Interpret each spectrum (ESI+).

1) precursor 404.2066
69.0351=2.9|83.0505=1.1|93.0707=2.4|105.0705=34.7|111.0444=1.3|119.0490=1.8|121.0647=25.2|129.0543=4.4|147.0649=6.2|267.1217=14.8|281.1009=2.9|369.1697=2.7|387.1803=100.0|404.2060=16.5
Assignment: C22H30NO6+; most likely C22H26O6 as [M+NH4]+. No structure assigned. Confidence 0.99. It comes off at 29 s.
Assigned peaks: m/z 105.0705 C8H9+ | m/z 121.0647 C8H9O+ | m/z 129.0543 C6H9O3+ | m/z 147.0649 C6H11O4+ | m/z 267.1217 C14H19O5+ (C8H11NO lost) | m/z 387.1803 C22H27O6+ (NH3 lost) | m/z 404.2060 precursor
Ranked candidates for C22H26O6 [M+NH4]+: Cc1ccc(C2OC3COC(c4ccc(C)cc4)OC3C(C(O)CO)O2)cc1, p=0.47 | Cc1cccc(C2OC3COC(c4cccc(C)c4)OC3C(C(O)CO)O2)c1, p=0.06 | Cc1ccccc1C1OC2COC(c3ccccc3C)OC2C(C(O)CO)O1, p=0.05 | Cc1ccc(C2OCC(C3OC(c4ccc(C)cc4)OC3C(O)CO)O2)cc1, p=0.04 | something else, p=0.38

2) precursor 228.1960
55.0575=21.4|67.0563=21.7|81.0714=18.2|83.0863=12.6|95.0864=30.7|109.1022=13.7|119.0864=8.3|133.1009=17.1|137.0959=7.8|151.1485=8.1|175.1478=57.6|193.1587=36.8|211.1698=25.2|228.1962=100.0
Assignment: The ion is C13H26NO2+. Class: Fatty Acyls. Confidence 1.00. It comes off at 32 s.
Assigned peaks: m/z 83.0863 C6H11+ (C7H15NO2 lost) | m/z 95.0864 C7H11+ (C6H15NO2 lost) | m/z 109.1022 C8H13+ (C5H13NO2 lost) | m/z 119.0864 C9H11+ (C4H15NO2 lost) | m/z 133.1009 C10H13+ (C3H13NO2 lost) | m/z 151.1485 C11H19+ (C2H7NO2 lost) | m/z 175.1478 C13H19+ (2 H2O + NH3 lost) | m/z 193.1587 C13H21O+ (H2O + NH3 lost) | m/z 211.1698 C13H23O2+ (NH3 lost) | m/z 228.1962 precursor

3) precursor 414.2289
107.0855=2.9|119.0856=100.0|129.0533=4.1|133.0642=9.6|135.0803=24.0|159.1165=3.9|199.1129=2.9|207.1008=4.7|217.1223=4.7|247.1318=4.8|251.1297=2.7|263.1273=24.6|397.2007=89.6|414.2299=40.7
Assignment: The ion is C24H32NO5+. Confidence 0.99. It comes off at 55 s.
Assigned peaks: m/z 119.0856 C9H11+ | m/z 133.0642 C9H9O+ | m/z 135.0803 C9H11O+ | m/z 207.1008 C12H15O3+ | m/z 217.1223 C14H17O2+ (C10H15NO3 lost) | m/z 247.1318 C15H19O3+ (C9H13NO2 lost) | m/z 263.1273 C15H19O4+ (C9H13NO lost) | m/z 397.2007 C24H29O5+ (NH3 lost) | m/z 414.2299 precursor

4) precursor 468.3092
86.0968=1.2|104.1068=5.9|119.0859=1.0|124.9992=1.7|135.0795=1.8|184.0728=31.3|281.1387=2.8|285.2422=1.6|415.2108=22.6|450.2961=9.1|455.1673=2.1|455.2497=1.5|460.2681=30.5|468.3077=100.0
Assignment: Lipid: LPC 14:0 (C22H46NO7P, [M+H]+). It comes off at 63 s.
Assigned peaks: m/z 104.1068 C5H14NO+ | m/z 124.9992 C2H6O4P+ | m/z 184.0728 C5H15NO4P+ | m/z 285.2422 C17H33O3+ (C5H14NO4P lost) | m/z 450.2961 C22H45NO6P+ (H2O lost) | m/z 468.3077 precursor

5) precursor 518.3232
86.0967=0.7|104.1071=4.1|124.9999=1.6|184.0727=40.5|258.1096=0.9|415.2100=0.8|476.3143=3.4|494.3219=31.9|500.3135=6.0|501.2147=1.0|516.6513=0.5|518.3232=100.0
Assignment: Lipid: LPC 18:3 (C26H48NO7P, [M+H]+). It comes off at 66 s.
Assigned peaks: m/z 104.1071 C5H14NO+ | m/z 184.0727 C5H15NO4P+ | m/z 476.3143 C24H47NO6P+ (C2H2O lost) | m/z 500.3135 C26H47NO6P+ (H2O lost) | m/z 518.3232 precursor

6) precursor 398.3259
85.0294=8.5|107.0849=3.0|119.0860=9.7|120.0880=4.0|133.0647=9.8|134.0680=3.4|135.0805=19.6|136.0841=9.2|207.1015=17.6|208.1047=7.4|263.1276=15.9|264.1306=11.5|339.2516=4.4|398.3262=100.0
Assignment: acylcarnitine; CAR 16:1; C23H43NO4; [M+H]+. It comes off at 68 s.
Assigned peaks: m/z 85.0294 C4H5O2+ | m/z 107.0849 C8H11+ | m/z 119.0860 C9H11+ | m/z 133.0647 C9H9O+ | m/z 135.0805 C9H11O+ | m/z 207.1015 C12H15O3+ (C11H29NO lost) | m/z 339.2516 C20H35O4+ (C3H9N lost) | m/z 398.3262 precursor

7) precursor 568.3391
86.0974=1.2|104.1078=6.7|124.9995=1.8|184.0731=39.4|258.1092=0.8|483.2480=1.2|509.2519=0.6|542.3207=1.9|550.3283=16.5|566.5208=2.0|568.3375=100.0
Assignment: Level 3: LPC 22:6 | C30H50NO7P | [M+H]+. It comes off at 75 s.
Assigned peaks: m/z 104.1078 C5H14NO+ | m/z 124.9995 C2H6O4P+ | m/z 184.0731 C5H15NO4P+ | m/z 550.3283 C30H49NO6P+ (H2O lost) | m/z 568.3375 precursor

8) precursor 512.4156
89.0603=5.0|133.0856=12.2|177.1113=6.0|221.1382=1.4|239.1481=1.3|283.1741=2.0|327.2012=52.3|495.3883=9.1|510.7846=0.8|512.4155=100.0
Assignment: C26H58NO8+; most likely C26H54O8 as [M+NH4]+. No structure assigned. Class: Organooxygen compounds. Confidence 0.97. It comes off at 98 s.
Assigned peaks: m/z 89.0603 C4H9O2+ | m/z 133.0856 C6H13O3+ | m/z 177.1113 C8H17O4+ | m/z 327.2012 C14H31O8+ (C12H27N lost) | m/z 495.3883 C26H55O8+ (NH3 lost) | m/z 512.4155 precursor
Ranked candidates for C26H54O8 [M+NH4]+: Dodecylheptaglycol, CCCCCCCCCCCCOCCOCCOCCOCCOCCOCCOCCO, p=0.18 | CCCCCCCCCCC(C)OCCOCCOCCOCCOCCOCCOCCO (in silico), p=0.07 | CCCCCCCC(CCCC)OCCOCCOCCOCCOCCOCCOCCO, p=0.06 | something else, p=0.69

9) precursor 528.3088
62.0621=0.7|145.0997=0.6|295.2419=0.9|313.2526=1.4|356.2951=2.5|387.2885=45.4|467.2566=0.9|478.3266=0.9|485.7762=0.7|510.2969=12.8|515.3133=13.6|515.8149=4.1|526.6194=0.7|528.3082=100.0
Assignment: LPE 22:5, C27H46NO7P, [M+H]+; lysophosphatidylethanolamine by its class-specific fragments. It comes off at 99 s.
Assigned peaks: m/z 356.2951 C24H38NO+ (C3H9O6P lost) | m/z 387.2885 C25H39O3+ (C2H8NO4P lost) | m/z 510.2969 C27H45NO6P+ (H2O lost) | m/z 528.3082 precursor

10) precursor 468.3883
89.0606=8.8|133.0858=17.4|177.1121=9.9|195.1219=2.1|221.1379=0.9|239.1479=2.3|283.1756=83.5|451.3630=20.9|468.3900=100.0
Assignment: C24H54NO7+; most likely C24H50O7 as [M+NH4]+. No structure assigned. Class: Organooxygen compounds. Confidence 0.98. It comes off at 100 s.
Assigned peaks: m/z 283.1756 C12H27O7+ (C12H27N lost) | m/z 451.3630 C24H51O7+ (NH3 lost) | m/z 468.3900 precursor
Ranked candidates for C24H50O7 [M+NH4]+: Hexaethylene glycol monododecyl ether, CCCCCCCCCCCCOCCOCCOCCOCCOCCOCCO, p=0.45 | CCCCCCCCCCC(C)OCCOCCOCCOCCOCCOCCO (in silico), p=0.04 | CCCCCCCC(CCCC)OCCOCCOCCOCCOCCOCCO, p=0.03 | something else, p=0.48

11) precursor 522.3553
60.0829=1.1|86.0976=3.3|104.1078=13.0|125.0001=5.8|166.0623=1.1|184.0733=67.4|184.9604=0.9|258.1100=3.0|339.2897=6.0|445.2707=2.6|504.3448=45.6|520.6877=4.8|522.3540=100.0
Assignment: Fragments are those of a lysophosphatidylcholine. Mass fits LPC 18:1, C26H52NO7P, as [M+H]+. It comes off at 103 s.
Assigned peaks: m/z 104.1078 C5H14NO+ | m/z 125.0001 C2H6O4P+ | m/z 184.0733 C5H15NO4P+ | m/z 258.1100 C8H21NO6P+ | m/z 339.2897 C21H39O3+ (C5H14NO4P lost) | m/z 504.3448 C26H51NO6P+ (H2O lost) | m/z 522.3540 precursor

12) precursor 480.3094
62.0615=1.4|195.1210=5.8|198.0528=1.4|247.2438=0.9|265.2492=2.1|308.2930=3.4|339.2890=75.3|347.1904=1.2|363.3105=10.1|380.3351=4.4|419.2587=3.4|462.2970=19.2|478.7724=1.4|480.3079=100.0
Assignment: [M+H]+ of LPE 18:1, C23H46NO7P (rule-based lipid annotation). It comes off at 108 s.
Assigned peaks: m/z 308.2930 C20H38NO+ (C3H9O6P lost) | m/z 339.2890 C21H39O3+ (C2H8NO4P lost) | m/z 419.2587 C21H40O6P+ (C2H7NO lost) | m/z 462.2970 C23H45NO6P+ (H2O lost) | m/z 480.3079 precursor

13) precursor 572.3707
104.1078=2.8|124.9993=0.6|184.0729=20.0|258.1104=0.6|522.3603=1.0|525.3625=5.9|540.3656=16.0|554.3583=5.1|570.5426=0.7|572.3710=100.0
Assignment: [M+H]+ of LPC 22:4, C30H54NO7P (rule-based lipid annotation). It comes off at 109 s.
Assigned peaks: m/z 104.1078 C5H14NO+ | m/z 184.0729 C5H15NO4P+ | m/z 554.3583 C30H53NO6P+ (H2O lost) | m/z 572.3710 precursor

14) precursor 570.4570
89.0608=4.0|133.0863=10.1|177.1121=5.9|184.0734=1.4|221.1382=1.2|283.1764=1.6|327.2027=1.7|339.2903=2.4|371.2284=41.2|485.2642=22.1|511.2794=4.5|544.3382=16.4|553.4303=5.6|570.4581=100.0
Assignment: C29H64NO9+; most likely C29H60O9 as [M+NH4]+. No structure assigned. Confidence 0.91. It comes off at 113 s.
Assigned peaks: m/z 89.0608 C4H9O2+ | m/z 133.0863 C6H13O3+ | m/z 177.1121 C8H17O4+ | m/z 327.2027 C14H31O8+ | m/z 371.2284 C16H35O9+ (C13H29N lost) | m/z 553.4303 C29H61O9+ (NH3 lost) | m/z 570.4581 precursor
Ranked candidates for C29H60O9 [M+NH4]+: CCCCCCCCCCCC(C)OCCOCCOCCOCCOCCOCCOCCOCCO, p=0.23 | CCCCCCCCCCCCCOCCOCCOCCOCCOCCOCCOCCOCCO, p=0.06 | CCCCCCC(CCCCCC)OCCOCCOCCOCCOCCOCCOCCOCCO (in silico), p=0.03 | something else, p=0.68

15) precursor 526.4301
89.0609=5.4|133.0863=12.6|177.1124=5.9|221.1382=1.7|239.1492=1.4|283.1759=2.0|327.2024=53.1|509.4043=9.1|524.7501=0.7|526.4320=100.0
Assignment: C27H60NO8+; most likely C27H56O8 as [M+NH4]+. No structure assigned. Class: Organooxygen compounds. Confidence 0.92. It comes off at 118 s.
Assigned peaks: m/z 327.2024 C14H31O8+ (C13H29N lost) | m/z 509.4043 C27H57O8+ (NH3 lost) | m/z 526.4320 precursor

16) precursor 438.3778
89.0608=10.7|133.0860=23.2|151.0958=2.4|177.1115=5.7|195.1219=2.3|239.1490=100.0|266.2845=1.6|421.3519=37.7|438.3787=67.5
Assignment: C23H52NO6+; most likely C23H48O6 as [M+NH4]+. No structure assigned. Class: Organooxygen compounds. Confidence 0.98. It comes off at 123 s.
Assigned peaks: m/z 239.1490 C10H23O6+ (C13H29N lost) | m/z 421.3519 C23H49O6+ (NH3 lost) | m/z 438.3787 precursor
Ranked candidates for C23H48O6 [M+NH4]+: 2-[2-[2-[2-(2-tridecoxyethoxy)ethoxy]ethoxy]ethoxy]ethanol, CCCCCCCCCCCCCOCCOCCOCCOCCOCCO, p=0.20 | CCCCCCCCCCCC(C)OCCOCCOCCOCCOCCO (in silico), p=0.08 | CC(C)CC(C)CCCC(C)CCOCCOCCOCCOCCOCCO, p=0.03 | something else, p=0.69

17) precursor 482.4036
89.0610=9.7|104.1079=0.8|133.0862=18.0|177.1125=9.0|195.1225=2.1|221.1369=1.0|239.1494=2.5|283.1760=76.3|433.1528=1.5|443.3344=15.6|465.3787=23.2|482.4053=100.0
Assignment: C25H56NO7+; most likely C25H52O7 as [M+NH4]+. No structure assigned. Class: Organooxygen compounds. Confidence 0.94. It comes off at 126 s.
Assigned peaks: m/z 283.1760 C12H27O7+ (C13H29N lost) | m/z 465.3787 C25H53O7+ (NH3 lost) | m/z 482.4053 precursor
Ranked candidates for C25H52O7 [M+NH4]+: CCCCCCCCCCCCCOCCOCCOCCOCCOCCOCCO, p=0.22 | CCCCCCCCCCCC(C)OCCOCCOCCOCCOCCOCCO (in silico), p=0.10 | something else, p=0.68

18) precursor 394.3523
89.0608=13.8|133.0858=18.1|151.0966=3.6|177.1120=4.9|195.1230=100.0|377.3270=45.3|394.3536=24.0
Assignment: C21H48NO5+; most likely C21H44O5 as [M+NH4]+. No structure assigned. Class: Organooxygen compounds. Confidence 0.95. It comes off at 128 s.
Assigned peaks: m/z 195.1230 C8H19O5+ (C13H29N lost) | m/z 377.3270 C21H45O5+ (NH3 lost) | m/z 394.3536 precursor
Ranked candidates for C21H44O5 [M+NH4]+: 2-[2-[2-(2-tridecoxyethoxy)ethoxy]ethoxy]ethanol, CCCCCCCCCCCCCOCCOCCOCCOCCO, p=0.26 | 2-[2-[2-[2-(11-methyldodecoxy)ethoxy]ethoxy]ethoxy]ethanol, CC(C)CCCCCCCCCCOCCOCCOCCOCCO, p=0.03 | something else, p=0.71

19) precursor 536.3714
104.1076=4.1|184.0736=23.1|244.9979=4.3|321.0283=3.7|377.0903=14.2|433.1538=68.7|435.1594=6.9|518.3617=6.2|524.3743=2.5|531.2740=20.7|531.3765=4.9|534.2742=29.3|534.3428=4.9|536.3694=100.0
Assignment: Fragments are those of a lysophosphatidylcholine. Mass fits LPC 19:1, C27H54NO7P, as [M+H]+. It comes off at 129 s.
Assigned peaks: m/z 104.1076 C5H14NO+ | m/z 184.0736 C5H15NO4P+ | m/z 518.3617 C27H53NO6P+ (H2O lost) | m/z 536.3694 precursor

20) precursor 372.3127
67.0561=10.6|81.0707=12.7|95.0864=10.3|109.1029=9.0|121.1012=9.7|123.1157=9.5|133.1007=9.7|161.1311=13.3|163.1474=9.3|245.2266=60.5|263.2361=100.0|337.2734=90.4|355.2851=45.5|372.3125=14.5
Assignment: Tentative: MG 18:2 (C21H38O4, [M+NH4]+). Double-bond position and branching are not determined. Belongs to monoacylglycerol. It comes off at 131 s.
Assigned peaks: m/z 81.0707 C6H9+ | m/z 95.0864 C7H11+ | m/z 121.1012 C9H13+ | m/z 133.1007 C10H13+ | m/z 163.1474 C12H19+ | m/z 245.2266 C18H29+ (C3H13NO4 lost) | m/z 263.2361 C18H31O+ (C3H11NO3 lost) | m/z 337.2734 C21H37O3+ (H2O + NH3 lost) | m/z 372.3125 precursor

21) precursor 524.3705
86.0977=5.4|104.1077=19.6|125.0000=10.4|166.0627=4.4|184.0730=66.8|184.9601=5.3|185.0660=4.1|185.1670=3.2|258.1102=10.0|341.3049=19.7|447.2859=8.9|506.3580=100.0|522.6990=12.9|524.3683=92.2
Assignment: [M+H]+ of LPC 18:0, C26H54NO7P (rule-based lipid annotation). It comes off at 144 s.
Assigned peaks: m/z 104.1077 C5H14NO+ | m/z 125.0000 C2H6O4P+ | m/z 166.0627 C5H13NO3P+ | m/z 184.0730 C5H15NO4P+ | m/z 258.1102 C8H21NO6P+ | m/z 341.3049 C21H41O3+ (C5H14NO4P lost) | m/z 447.2859 C23H44O6P+ (C3H11NO lost) | m/z 506.3580 C26H53NO6P+ (H2O lost) | m/z 524.3683 precursor

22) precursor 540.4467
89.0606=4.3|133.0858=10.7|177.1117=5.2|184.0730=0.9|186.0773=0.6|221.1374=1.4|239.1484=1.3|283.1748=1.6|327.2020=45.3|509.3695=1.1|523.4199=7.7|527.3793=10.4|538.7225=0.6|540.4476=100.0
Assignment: C28H62NO8+; most likely C28H58O8 as [M+NH4]+. No structure assigned. Confidence 0.92. It comes off at 144 s.
Assigned peaks: m/z 327.2020 C14H31O8+ | m/z 523.4199 C28H59O8+ (NH3 lost) | m/z 540.4476 precursor
Ranked candidates for C28H58O8 [M+NH4]+: CCCCCCCCCCCCCCOCCOCCOCCOCCOCCOCCOCCO, p=0.21 | CCCCCCCCCCCCC(C)OCCOCCOCCOCCOCCOCCOCCO (in silico), p=0.05 | something else, p=0.74

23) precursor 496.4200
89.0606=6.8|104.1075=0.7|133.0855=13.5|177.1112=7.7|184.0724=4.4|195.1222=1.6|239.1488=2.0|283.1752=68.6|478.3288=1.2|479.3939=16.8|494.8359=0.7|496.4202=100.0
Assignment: C26H58NO7+; most likely C26H54O7 as [M+NH4]+. No structure assigned. Class: Organooxygen compounds. Confidence 0.99. It comes off at 149 s.
Assigned peaks: m/z 283.1752 C12H27O7+ | m/z 479.3939 C26H55O7+ (NH3 lost) | m/z 496.4202 precursor
Ranked candidates for C26H54O7 [M+NH4]+: 3,6,9,12,15,18-Hexaoxadotriacontan-1-ol, CCCCCCCCCCCCCCOCCOCCOCCOCCOCCOCCO, p=0.30 | CCCCCCCCCCCCC(C)OCCOCCOCCOCCOCCOCCO (in silico), p=0.07 | something else, p=0.63

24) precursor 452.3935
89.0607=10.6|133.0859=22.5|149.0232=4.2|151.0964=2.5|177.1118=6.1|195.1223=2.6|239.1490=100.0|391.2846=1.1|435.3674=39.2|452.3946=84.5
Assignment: C24H54NO6+; most likely C24H50O6 as [M+NH4]+. No structure assigned. Class: Organooxygen compounds. Confidence 0.98. It comes off at 154 s.
Assigned peaks: m/z 239.1490 C10H23O6+ | m/z 435.3674 C24H51O6+ (NH3 lost) | m/z 452.3946 precursor
Ranked candidates for C24H50O6 [M+NH4]+: CCCCCCCCCCCCCCOCCOCCOCCOCCOCCO, p=0.43 | CCCCCCCCCCCCC(C)OCCOCCOCCOCCOCCO (in silico), p=0.05 | something else, p=0.52

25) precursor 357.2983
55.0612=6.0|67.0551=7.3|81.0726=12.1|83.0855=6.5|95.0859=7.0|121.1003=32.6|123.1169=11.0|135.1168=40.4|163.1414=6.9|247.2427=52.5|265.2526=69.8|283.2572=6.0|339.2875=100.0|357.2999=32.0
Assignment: Lipid MG 18:1 (C21H40O4, [M+H]+); chains and positions are not fixed. Confidence 0.95. It comes off at 169 s.
Assigned peaks: m/z 67.0551 C5H7+ | m/z 83.0855 C6H11+ | m/z 95.0859 C7H11+ | m/z 121.1003 C9H13+ | m/z 123.1169 C9H15+ | m/z 135.1168 C10H15+ | m/z 247.2427 C18H31+ (C3H10O4 lost) | m/z 265.2526 C18H33O+ (C3H8O3 lost) | m/z 339.2875 C21H39O3+ (H2O lost) | m/z 357.2999 precursor

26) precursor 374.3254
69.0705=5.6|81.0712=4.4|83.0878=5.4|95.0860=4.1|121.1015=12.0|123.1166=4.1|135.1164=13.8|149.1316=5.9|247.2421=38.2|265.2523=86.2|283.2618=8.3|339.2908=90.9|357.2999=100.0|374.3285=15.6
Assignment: Lipid MG 18:1 (C21H40O4, [M+NH4]+); chains and positions are not fixed. Confidence 0.91. It comes off at 176 s.
Assigned peaks: m/z 69.0705 C5H9+ | m/z 95.0860 C7H11+ | m/z 121.1015 C9H13+ | m/z 123.1166 C9H15+ | m/z 135.1164 C10H15+ | m/z 149.1316 C11H17+ | m/z 247.2421 C18H31+ (C3H13NO4 lost) | m/z 265.2523 C18H33O+ (C3H11NO3 lost) | m/z 283.2618 C18H35O2+ (C3H9NO2 lost) | m/z 339.2908 C21H39O3+ (H2O + NH3 lost) | m/z 357.2999 C21H41O4+ (NH3 lost) | m/z 374.3285 precursor

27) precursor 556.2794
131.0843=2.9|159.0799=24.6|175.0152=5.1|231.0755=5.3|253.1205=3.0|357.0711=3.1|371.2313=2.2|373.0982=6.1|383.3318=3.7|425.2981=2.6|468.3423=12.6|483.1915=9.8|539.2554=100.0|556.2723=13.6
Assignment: Best formula C28H43N3O5S as [M+Na]+; not identified further. It comes off at 177 s.
Assigned peaks: m/z 159.0799 C11H11O+ | m/z 483.1915 C24H32N2NaO5S+ (C4H11N lost) | m/z 539.2554 C28H40N2NaO5S+ (NH3 lost)

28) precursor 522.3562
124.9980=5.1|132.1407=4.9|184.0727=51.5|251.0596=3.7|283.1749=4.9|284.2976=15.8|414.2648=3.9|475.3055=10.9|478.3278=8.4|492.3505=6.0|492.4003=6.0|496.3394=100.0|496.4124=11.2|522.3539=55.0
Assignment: The ion is C26H53NO7P+. Class: Glycerophospholipids. Confidence 1.00. It comes off at 182 s.
Assigned peaks: m/z 184.0727 C5H15NO4P+ | m/z 478.3278 C24H49NO6P+ (C2H4O lost) | m/z 496.3394 C24H51NO7P+ (C2H2 lost) | m/z 522.3539 precursor

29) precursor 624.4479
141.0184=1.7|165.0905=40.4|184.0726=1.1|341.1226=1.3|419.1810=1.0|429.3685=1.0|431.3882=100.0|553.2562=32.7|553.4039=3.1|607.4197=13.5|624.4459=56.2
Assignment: C35H62NO8+; most likely C35H58O8 as [M+NH4]+. No structure assigned. Class: Prenol lipids. Confidence 0.98. It comes off at 185 s.
Assigned peaks: m/z 165.0905 C10H13O2+ | m/z 431.3882 C29H51O2+ (C6H11NO6 lost) | m/z 607.4197 C35H59O8+ (NH3 lost) | m/z 624.4459 precursor
Ranked candidates for C35H58O8 [M+NH4]+: Cc1c(C)c2c(c(C)c1OC1OC(C(=O)O)C(O)C(O)C1O)CCC(C)(CCCC(C)CCCC(C)CCCC(C)C)O2 (in silico), p=0.23 | something else, p=0.77

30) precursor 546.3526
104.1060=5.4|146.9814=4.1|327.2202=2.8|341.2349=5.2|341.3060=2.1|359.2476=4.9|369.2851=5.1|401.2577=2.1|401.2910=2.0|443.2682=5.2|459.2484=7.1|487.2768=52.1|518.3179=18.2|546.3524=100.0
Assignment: C26H54NNaO7P+; most likely C26H54NO7P as [M+Na]+. No structure assigned. Class: Glycerophospholipids. Confidence 0.95. It comes off at 192 s.
Assigned peaks: m/z 104.1060 C5H14NO+ | m/z 146.9814 C2H5NaO4P+ | m/z 341.3060 C21H41O3+ | m/z 459.2484 C21H41NaO7P+ (C5H13N lost) | m/z 487.2768 C23H45NaO7P+ (C3H9N lost) | m/z 546.3524 precursor

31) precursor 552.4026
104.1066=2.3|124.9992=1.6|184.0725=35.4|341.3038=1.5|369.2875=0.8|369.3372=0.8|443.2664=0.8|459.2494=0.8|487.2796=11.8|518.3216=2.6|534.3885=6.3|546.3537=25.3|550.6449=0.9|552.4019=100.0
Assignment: LPC 20:0, C28H58NO7P, [M+H]+; lysophosphatidylcholine by its class-specific fragments. It comes off at 192 s.
Assigned peaks: m/z 104.1066 C5H14NO+ | m/z 124.9992 C2H6O4P+ | m/z 184.0725 C5H15NO4P+ | m/z 341.3038 C21H41O3+ | m/z 552.4019 precursor

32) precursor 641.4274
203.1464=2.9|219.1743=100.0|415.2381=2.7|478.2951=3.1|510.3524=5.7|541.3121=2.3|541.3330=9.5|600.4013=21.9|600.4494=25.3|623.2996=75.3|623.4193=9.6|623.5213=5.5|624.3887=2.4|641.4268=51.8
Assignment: The ion is C32H63N2NaO7P+. This ion alone may not settle the call. Confidence 0.92. It comes off at 208 s.
Assigned peaks: m/z 219.1743 C15H23O+ | m/z 623.4193 C32H61N2NaO6P+ (H2O lost) | m/z 641.4268 precursor

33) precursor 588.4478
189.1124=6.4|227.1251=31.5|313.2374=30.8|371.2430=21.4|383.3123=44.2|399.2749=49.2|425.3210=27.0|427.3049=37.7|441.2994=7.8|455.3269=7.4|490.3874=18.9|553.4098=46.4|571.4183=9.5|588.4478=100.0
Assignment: The ion is C32H62NO8+. Class: Glycerolipids. Confidence 0.99. It comes off at 211 s.
Assigned peaks: m/z 189.1124 C9H17O4+ | m/z 313.2374 C18H33O4+ | m/z 371.2430 C20H35O6+ | m/z 399.2749 C22H39O6+ (C10H23NO2 lost) | m/z 427.3049 C24H43O6+ (C8H19NO2 lost) | m/z 455.3269 C25H45NO6+• | m/z 490.3874 C30H52NO4+ (C2H10O4 lost) | m/z 553.4098 C32H57O7+ (H2O + NH3 lost) | m/z 571.4183 C32H59O8+ (NH3 lost) | m/z 588.4478 precursor

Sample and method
Organism: Mus musculus
Material: plasma
Time: 10 months
Treatment: maternal Mediterranean diet plus BPA
Data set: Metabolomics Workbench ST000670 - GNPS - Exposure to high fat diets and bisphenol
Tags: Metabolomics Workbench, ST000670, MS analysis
